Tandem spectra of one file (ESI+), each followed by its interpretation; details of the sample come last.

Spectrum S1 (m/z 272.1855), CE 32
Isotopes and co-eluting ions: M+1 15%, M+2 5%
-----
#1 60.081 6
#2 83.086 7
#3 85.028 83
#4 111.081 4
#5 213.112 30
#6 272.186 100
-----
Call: CAR 7:1, C14H25NO4, [M+H]+; acylcarnitine by its class-specific fragments. The chain is known only by its carbons and double bonds. Elutes at 6.6 min.
Peaks:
  60.081 C3H10N+
  83.086 C6H11+
  85.028 C4H5O2+
  111.081 C7H11O+
  213.112 C11H17O4+
  272.186 C14H26NO4+ precursor

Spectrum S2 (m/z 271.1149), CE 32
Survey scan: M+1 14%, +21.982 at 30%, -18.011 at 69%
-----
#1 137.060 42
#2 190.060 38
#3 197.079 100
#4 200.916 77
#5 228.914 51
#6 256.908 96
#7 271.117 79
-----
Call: Unassigned. Elutes at 6.8 min.

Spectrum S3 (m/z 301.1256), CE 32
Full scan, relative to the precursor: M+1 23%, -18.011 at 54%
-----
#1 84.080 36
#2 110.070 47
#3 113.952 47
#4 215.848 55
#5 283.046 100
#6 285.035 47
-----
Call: Unassigned. Elutes at 6.6 min.

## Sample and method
Mass spectrometer: Thermo Q Exactive HF-X Orbitrap
Study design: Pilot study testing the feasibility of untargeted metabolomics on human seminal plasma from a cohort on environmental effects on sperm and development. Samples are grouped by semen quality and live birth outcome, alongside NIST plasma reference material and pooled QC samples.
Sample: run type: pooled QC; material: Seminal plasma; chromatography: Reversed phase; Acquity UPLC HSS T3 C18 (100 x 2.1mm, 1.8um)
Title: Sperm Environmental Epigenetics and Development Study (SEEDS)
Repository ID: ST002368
